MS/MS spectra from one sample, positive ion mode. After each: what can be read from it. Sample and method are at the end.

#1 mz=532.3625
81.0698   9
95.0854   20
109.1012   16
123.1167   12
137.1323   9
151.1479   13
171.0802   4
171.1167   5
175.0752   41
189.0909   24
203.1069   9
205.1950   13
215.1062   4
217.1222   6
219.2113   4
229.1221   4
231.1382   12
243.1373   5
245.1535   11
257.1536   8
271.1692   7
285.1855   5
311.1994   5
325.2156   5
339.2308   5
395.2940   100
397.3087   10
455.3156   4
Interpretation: Composition C31H50NO6+; not identified further. Observed at 8.2 min.
Assigned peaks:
- 81.0698 C6H9+
- 95.0854 C7H11+
- 109.1012 C8H13+
- 137.1323 C10H17+
- 151.1479 C11H19+
- 171.0802 C12H11O+
- 171.1167 C13H15+
- 175.0752 C11H11O2+
- 189.0909 C12H13O2+
- 203.1069 C13H15O2+
- 205.1950 C15H25+
- 217.1222 C14H17O2+
- 219.2113 C16H27+
- 229.1221 C15H17O2+
- 231.1382 C15H19O2+
- 243.1373 C16H19O2+
- 245.1535 C16H21O2+
- 257.1536 C17H21O2+
- 271.1692 C18H23O2+
- 285.1855 C19H25O2+
- 311.1994 C21H27O2+
- 325.2156 C22H29O2+
- 339.2308 C23H31O2+
- 395.2940 C27H39O2+
- 397.3087 C27H41O2+

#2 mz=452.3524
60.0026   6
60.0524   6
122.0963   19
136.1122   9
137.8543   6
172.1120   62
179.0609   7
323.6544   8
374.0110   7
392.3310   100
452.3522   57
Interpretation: Composition C30H46NO2+; not identified further. Observed at 9.4 min.
Assigned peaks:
- 122.0963 C8H12N+
- 136.1122 C9H14N+
- 172.1120 C12H14N+
- 392.3310 C28H42N+ (C2H4O2 lost)
- 452.3522 C30H46NO2+ (precursor)

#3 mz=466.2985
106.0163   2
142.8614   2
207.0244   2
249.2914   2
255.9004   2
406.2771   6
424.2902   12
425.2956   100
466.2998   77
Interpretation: Unknown. Observed at 8.7 min.

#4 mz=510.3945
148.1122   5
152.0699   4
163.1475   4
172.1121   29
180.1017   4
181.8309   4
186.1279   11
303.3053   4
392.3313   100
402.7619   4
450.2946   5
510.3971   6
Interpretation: Composition C33H52NO3+; not identified further. Observed at 9.4 min.
Assigned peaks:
- 148.1122 C10H14N+
- 172.1121 C12H14N+
- 186.1279 C13H16N+
- 392.3313 C28H42N+
- 510.3971 C33H52NO3+ (precursor)

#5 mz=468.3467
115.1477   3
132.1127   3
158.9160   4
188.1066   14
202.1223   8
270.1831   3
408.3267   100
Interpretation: Ion C30H46NO3+, likely [M+H]+ of C30H45NO3; structure open. Observed at 9.1 min.
Assigned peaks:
- 188.1066 C12H14NO+
- 202.1223 C13H16NO+
- 408.3267 C28H42NO+ (C2H4O2 lost)

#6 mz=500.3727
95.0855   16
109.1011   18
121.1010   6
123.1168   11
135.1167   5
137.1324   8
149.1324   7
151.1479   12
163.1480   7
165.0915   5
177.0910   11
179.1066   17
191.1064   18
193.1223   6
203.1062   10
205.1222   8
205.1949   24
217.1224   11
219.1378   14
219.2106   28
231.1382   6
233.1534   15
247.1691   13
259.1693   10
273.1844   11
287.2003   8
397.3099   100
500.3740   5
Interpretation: Composition C31H50NO4+; not identified further. Observed at 8.6 min.
Assigned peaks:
- 95.0855 C7H11+
- 109.1011 C8H13+
- 137.1324 C10H17+
- 149.1324 C11H17+
- 151.1479 C11H19+
- 163.1480 C12H19+
- 165.0915 C10H13O2+
- 177.0910 C11H13O2+
- 179.1066 C11H15O2+
- 191.1064 C12H15O2+
- 193.1223 C12H17O2+
- 203.1062 C13H15O2+
- 205.1222 C13H17O2+
- 205.1949 C15H25+
- 217.1224 C14H17O2+
- 219.1378 C14H19O2+
- 219.2106 C16H27+
- 231.1382 C15H19O2+
- 233.1534 C15H21O2+
- 247.1691 C16H23O2+
- 259.1693 C17H23O2+
- 273.1844 C18H25O2+
- 287.2003 C19H27O2+
- 397.3099 C27H41O2+
- 500.3740 C31H50NO4+ (precursor)

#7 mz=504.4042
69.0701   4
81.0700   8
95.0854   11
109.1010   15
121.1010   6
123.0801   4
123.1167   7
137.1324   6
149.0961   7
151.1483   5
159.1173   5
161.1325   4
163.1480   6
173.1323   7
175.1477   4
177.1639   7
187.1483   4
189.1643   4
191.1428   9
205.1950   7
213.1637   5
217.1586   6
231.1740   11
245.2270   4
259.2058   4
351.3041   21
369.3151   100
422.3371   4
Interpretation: Composition C31H54NO4+; not identified further. Observed at 8.8 min.
Assigned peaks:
- 81.0700 C6H9+
- 95.0854 C7H11+
- 109.1010 C8H13+
- 123.0801 C8H11O+
- 137.1324 C10H17+
- 149.0961 C10H13O+
- 151.1483 C11H19+
- 159.1173 C12H15+
- 163.1480 C12H19+
- 173.1323 C13H17+
- 175.1477 C13H19+
- 177.1639 C13H21+
- 189.1643 C14H21+
- 191.1428 C13H19O+
- 205.1950 C15H25+
- 213.1637 C16H21+
- 217.1586 C15H21O+
- 231.1740 C16H23O+
- 245.2270 C18H29+
- 369.3151 C26H41O+

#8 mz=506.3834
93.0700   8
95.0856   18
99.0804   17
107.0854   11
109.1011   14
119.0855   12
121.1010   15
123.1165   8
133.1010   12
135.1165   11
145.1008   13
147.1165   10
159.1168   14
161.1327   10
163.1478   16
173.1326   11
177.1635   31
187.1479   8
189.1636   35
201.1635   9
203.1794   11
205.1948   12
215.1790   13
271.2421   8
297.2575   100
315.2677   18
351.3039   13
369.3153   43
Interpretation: Composition C30H52NO5+; not identified further. Observed at 8.8 min.
Assigned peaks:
- 93.0700 C7H9+
- 95.0856 C7H11+
- 99.0804 C6H11O+
- 107.0854 C8H11+
- 109.1011 C8H13+
- 119.0855 C9H11+
- 145.1008 C11H13+
- 147.1165 C11H15+
- 159.1168 C12H15+
- 161.1327 C12H17+
- 163.1478 C12H19+
- 173.1326 C13H17+
- 177.1635 C13H21+
- 187.1479 C14H19+
- 189.1636 C14H21+
- 201.1635 C15H21+
- 203.1794 C15H23+
- 205.1948 C15H25+
- 215.1790 C16H23+
- 271.2421 C20H31+
- 297.2575 C22H33+
- 315.2677 C22H35O+
- 369.3153 C26H41O+

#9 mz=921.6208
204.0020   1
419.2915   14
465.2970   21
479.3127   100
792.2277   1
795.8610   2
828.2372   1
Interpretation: No confident match or formula. Observed at 8.2 min.

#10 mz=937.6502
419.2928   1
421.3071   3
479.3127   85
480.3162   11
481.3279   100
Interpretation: Unassigned. Observed at 8.9 min.

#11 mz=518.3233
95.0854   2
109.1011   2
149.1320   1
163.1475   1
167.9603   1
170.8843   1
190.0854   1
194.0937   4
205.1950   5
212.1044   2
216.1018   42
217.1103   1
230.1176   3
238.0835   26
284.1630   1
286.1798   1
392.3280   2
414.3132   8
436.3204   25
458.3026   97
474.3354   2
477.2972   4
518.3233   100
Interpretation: Ion C31H45NNaO4+, likely [M+Na]+ of C31H45NO4; structure open. Observed at 8.5 min.
Assigned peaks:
- 194.0937 C12H13NNa+
- 205.1950 C15H25+
- 216.1018 C13H14NO2+
- 238.0835 C13H13NNaO2+
- 414.3132 C28H41NNa+
- 436.3204 C29H42NO2+ (C2H3NaO2 lost)
- 458.3026 C29H41NNaO2+ (C2H4O2 lost)
- 477.2972 C29H42NaO4+ (C2H3N lost)
- 518.3233 C31H45NNaO4+ (precursor)

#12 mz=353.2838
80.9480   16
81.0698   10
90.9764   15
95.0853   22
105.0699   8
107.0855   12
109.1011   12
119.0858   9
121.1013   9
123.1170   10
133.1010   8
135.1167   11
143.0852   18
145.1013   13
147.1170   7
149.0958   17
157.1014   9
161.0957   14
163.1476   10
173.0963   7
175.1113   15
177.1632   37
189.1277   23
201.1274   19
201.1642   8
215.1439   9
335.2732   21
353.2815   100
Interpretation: Unknown. Observed at 8.8 min.

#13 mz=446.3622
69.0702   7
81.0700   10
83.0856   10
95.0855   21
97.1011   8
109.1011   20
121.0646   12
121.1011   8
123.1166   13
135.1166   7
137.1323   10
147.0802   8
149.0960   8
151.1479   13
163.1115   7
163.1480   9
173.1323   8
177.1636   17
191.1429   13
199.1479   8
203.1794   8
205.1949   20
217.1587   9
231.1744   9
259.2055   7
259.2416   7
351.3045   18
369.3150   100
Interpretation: Ion C28H48NO3+, likely [M+NH4]+ of C28H44O3; structure open. Observed at 9.0 min.
Assigned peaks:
- 69.0702 C5H9+
- 81.0700 C6H9+
- 83.0856 C6H11+
- 95.0855 C7H11+
- 97.1011 C7H13+
- 109.1011 C8H13+
- 121.0646 C8H9O+
- 137.1323 C10H17+
- 147.0802 C10H11O+
- 149.0960 C10H13O+
- 151.1479 C11H19+
- 163.1115 C11H15O+
- 163.1480 C12H19+
- 173.1323 C13H17+
- 177.1636 C13H21+
- 191.1429 C13H19O+
- 199.1479 C15H19+
- 203.1794 C15H23+
- 205.1949 C15H25+
- 217.1587 C15H21O+
- 231.1744 C16H23O+
- 259.2055 C18H27O+
- 259.2416 C19H31+
- 351.3045 C26H39+ (C2H9NO3 lost)
- 369.3150 C26H41O+ (C2H7NO2 lost)
Candidates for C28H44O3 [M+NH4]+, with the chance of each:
- CCC1(C)CCCC2(C)C1CCC1(C)C3CC=C(C(C)=O)CC3(C)C(OC(C)=O)CC21 (0.19)
- something else (0.81)

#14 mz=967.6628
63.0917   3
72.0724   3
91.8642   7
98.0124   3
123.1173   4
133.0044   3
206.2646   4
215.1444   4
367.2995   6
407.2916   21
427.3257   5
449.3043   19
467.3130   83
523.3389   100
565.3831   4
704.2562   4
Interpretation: Unknown. Observed at 8.5 min.

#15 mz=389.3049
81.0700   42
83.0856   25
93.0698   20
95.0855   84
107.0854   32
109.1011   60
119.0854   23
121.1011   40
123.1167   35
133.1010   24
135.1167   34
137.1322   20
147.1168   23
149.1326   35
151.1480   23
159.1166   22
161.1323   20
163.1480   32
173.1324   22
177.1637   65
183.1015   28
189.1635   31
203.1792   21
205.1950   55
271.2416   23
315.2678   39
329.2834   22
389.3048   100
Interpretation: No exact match. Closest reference: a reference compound, CC(CCC(O)C(C)C(=O)O)C1CCC2C3C(O)CC4CC(O)CCC4(C)C3CCC12C ([M+H-2H2O]+ 415.3207), shifted by -26.0157 (-C2H2). That gives C25H41O3+. Treat the relationship as a lead only. Observed at 8.0 min.
Assigned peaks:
- 81.0700 C6H9+
- 83.0856 C6H11+
- 93.0698 C7H9+
- 95.0855 C7H11+
- 107.0854 C8H11+
- 109.1011 C8H13+
- 119.0854 C9H11+
- 137.1322 C10H17+
- 147.1168 C11H15+
- 149.1326 C11H17+
- 151.1480 C11H19+
- 159.1166 C12H15+
- 161.1323 C12H17+
- 163.1480 C12H19+
- 173.1324 C13H17+
- 177.1637 C13H21+
- 189.1635 C14H21+
- 203.1792 C15H23+
- 315.2678 C22H35O+ (C3H6O2 lost)
- 389.3048 C25H41O3+ (precursor)

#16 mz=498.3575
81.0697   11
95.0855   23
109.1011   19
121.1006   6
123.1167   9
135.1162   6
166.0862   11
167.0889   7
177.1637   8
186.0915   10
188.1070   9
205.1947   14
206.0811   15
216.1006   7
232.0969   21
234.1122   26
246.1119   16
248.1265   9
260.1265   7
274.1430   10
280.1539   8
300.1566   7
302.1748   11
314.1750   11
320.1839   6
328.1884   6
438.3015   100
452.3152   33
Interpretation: Tentative composition C31H48NO4+. Observed at 8.0 min.
Assigned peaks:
- 81.0697 C6H9+
- 95.0855 C7H11+
- 109.1011 C8H13+
- 166.0862 C9H12NO2+
- 177.1637 C13H21+
- 186.0915 C12H12NO+
- 188.1070 C12H14NO+
- 205.1947 C15H25+
- 206.0811 C11H12NO3+
- 232.0969 C13H14NO3+
- 234.1122 C13H16NO3+
- 246.1119 C14H16NO3+
- 274.1430 C16H20NO3+
- 280.1539 C15H22NO4+
- 302.1748 C18H24NO3+
- 314.1750 C19H24NO3+
- 438.3015 C28H40NO3+ (C3H8O lost)
- 452.3152 C29H42NO3+ (C2H6O lost)

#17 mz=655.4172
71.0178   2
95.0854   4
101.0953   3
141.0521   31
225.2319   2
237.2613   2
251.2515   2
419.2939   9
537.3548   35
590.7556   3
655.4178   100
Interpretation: Ion C37H60NaO8+, likely [M+Na]+ of C37H60O8; structure open. Likely class: Prenol lipids. Observed at 7.9 min.
Assigned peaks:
- 95.0854 C7H11+
- 101.0953 C6H13O+
- 141.0521 C5H10NaO3+
- 655.4178 C37H60NaO8+ (precursor)

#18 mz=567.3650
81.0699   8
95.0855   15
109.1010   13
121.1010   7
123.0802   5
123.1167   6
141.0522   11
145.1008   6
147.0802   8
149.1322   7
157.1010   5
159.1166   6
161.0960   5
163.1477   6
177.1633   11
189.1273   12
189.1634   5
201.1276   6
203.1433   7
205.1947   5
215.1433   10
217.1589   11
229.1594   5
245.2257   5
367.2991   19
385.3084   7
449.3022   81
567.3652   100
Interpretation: Ion C33H52NaO6+, likely [M+Na]+ of C33H52O6; structure open. Observed at 8.1 min.
Assigned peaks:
- 81.0699 C6H9+
- 95.0855 C7H11+
- 109.1010 C8H13+
- 123.0802 C8H11O+
- 141.0522 C5H10NaO3+
- 145.1008 C11H13+
- 147.0802 C10H11O+
- 149.1322 C11H17+
- 157.1010 C12H13+
- 159.1166 C12H15+
- 161.0960 C11H13O+
- 163.1477 C12H19+
- 177.1633 C13H21+
- 189.1273 C13H17O+
- 189.1634 C14H21+
- 201.1276 C14H17O+
- 203.1433 C14H19O+
- 205.1947 C15H25+
- 215.1433 C15H19O+
- 217.1589 C15H21O+
- 229.1594 C16H21O+
- 245.2257 C18H29+
- 367.2991 C26H39O+
- 449.3022 C28H42NaO3+
- 567.3652 C33H52NaO6+ (precursor)

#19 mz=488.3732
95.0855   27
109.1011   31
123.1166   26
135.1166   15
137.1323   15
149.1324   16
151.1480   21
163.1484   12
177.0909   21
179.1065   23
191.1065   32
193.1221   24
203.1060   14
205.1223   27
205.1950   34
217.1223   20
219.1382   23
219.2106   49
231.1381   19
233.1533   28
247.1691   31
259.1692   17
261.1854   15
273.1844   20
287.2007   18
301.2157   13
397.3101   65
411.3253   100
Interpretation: Composition C30H50NO4+; not identified further. Observed at 8.8 min.
Assigned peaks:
- 95.0855 C7H11+
- 109.1011 C8H13+
- 137.1323 C10H17+
- 149.1324 C11H17+
- 151.1480 C11H19+
- 163.1484 C12H19+
- 177.0909 C11H13O2+
- 179.1065 C11H15O2+
- 191.1065 C12H15O2+
- 193.1221 C12H17O2+
- 203.1060 C13H15O2+
- 205.1223 C13H17O2+
- 205.1950 C15H25+
- 217.1223 C14H17O2+
- 219.1382 C14H19O2+
- 219.2106 C16H27+
- 231.1381 C15H19O2+
- 233.1533 C15H21O2+
- 247.1691 C16H23O2+
- 259.1692 C17H23O2+
- 261.1854 C17H25O2+
- 273.1844 C18H25O2+
- 287.2007 C19H27O2+
- 301.2157 C20H29O2+
- 397.3101 C27H41O2+ (C3H9NO2 lost)
- 411.3253 C28H43O2+ (C2H7NO2 lost)

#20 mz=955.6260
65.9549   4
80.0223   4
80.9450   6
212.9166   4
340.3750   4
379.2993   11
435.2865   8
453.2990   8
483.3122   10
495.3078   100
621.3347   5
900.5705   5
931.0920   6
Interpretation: No confident match or formula. Observed at 8.0 min.

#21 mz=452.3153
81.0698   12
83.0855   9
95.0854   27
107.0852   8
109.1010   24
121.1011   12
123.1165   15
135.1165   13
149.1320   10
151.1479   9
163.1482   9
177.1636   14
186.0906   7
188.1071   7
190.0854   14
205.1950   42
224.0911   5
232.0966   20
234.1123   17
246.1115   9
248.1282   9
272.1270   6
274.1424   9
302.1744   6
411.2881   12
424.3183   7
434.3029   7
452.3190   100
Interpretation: No annotation. Observed at 8.2 min.

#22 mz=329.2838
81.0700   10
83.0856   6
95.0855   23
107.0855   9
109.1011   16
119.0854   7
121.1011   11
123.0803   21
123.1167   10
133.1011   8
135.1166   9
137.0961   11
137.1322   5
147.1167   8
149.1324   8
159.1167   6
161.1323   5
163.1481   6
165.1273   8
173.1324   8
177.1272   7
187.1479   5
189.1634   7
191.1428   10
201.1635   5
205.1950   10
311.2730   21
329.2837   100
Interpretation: Composition C23H37O+; not identified further. Observed at 8.5 min.
Assigned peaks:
- 81.0700 C6H9+
- 83.0856 C6H11+
- 95.0855 C7H11+
- 107.0855 C8H11+
- 109.1011 C8H13+
- 119.0854 C9H11+
- 123.0803 C8H11O+
- 137.0961 C9H13O+
- 137.1322 C10H17+
- 147.1167 C11H15+
- 149.1324 C11H17+
- 159.1167 C12H15+
- 161.1323 C12H17+
- 163.1481 C12H19+
- 165.1273 C11H17O+
- 173.1324 C13H17+
- 177.1272 C12H17O+
- 187.1479 C14H19+
- 189.1634 C14H21+
- 191.1428 C13H19O+
- 201.1635 C15H21+
- 205.1950 C15H25+
- 311.2730 C23H35+ (H2O lost)
- 329.2837 C23H37O+ (precursor)

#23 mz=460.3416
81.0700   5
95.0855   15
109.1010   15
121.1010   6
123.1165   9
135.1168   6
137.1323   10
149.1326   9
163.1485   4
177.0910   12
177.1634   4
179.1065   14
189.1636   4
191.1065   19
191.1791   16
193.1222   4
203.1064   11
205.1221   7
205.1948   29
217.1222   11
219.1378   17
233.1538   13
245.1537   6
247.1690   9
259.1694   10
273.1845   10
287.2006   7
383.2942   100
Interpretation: Composition C28H46NO4+; not identified further. Observed at 8.3 min.
Assigned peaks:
- 81.0700 C6H9+
- 95.0855 C7H11+
- 109.1010 C8H13+
- 137.1323 C10H17+
- 149.1326 C11H17+
- 163.1485 C12H19+
- 177.0910 C11H13O2+
- 179.1065 C11H15O2+
- 189.1636 C14H21+
- 191.1065 C12H15O2+
- 191.1791 C14H23+
- 203.1064 C13H15O2+
- 205.1221 C13H17O2+
- 205.1948 C15H25+
- 217.1222 C14H17O2+
- 219.1378 C14H19O2+
- 233.1538 C15H21O2+
- 245.1537 C16H21O2+
- 247.1690 C16H23O2+
- 259.1694 C17H23O2+
- 273.1845 C18H25O2+
- 287.2006 C19H27O2+
- 383.2942 C26H39O2+ (C2H7NO2 lost)

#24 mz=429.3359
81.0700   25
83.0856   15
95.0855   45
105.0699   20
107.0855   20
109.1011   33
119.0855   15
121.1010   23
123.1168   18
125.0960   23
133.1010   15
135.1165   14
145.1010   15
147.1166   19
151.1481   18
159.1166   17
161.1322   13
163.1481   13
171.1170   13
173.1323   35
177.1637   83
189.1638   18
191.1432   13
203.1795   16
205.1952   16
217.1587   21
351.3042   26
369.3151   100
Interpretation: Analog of 2a-Acetoxy-3,22-stictandione (CC(=O)OC1CC2(C)C(CCC3(C)C2CCC2C4(C)CCC(C)(C)C(=O)C4CCC23C)C(C)(C)C1=O); mass difference -70.0419, -C4H6O. So [M+H]+ of C28H44O3. Treat the relationship as a lead only. Observed at 8.3 min.
Assigned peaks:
- 81.0700 C6H9+
- 83.0856 C6H11+
- 95.0855 C7H11+
- 105.0699 C8H9+
- 107.0855 C8H11+
- 109.1011 C8H13+
- 119.0855 C9H11+
- 125.0960 C8H13O+
- 145.1010 C11H13+
- 147.1166 C11H15+
- 159.1166 C12H15+
- 161.1322 C12H17+
- 163.1481 C12H19+
- 173.1323 C13H17+
- 177.1637 C13H21+
- 189.1638 C14H21+
- 203.1795 C15H23+
- 351.3042 C26H39+ (C2H6O3 lost)
- 369.3151 C26H41O+ (C2H4O2 lost)

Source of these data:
Source given for the study: environmental samples
Instrument: Q Exactive
This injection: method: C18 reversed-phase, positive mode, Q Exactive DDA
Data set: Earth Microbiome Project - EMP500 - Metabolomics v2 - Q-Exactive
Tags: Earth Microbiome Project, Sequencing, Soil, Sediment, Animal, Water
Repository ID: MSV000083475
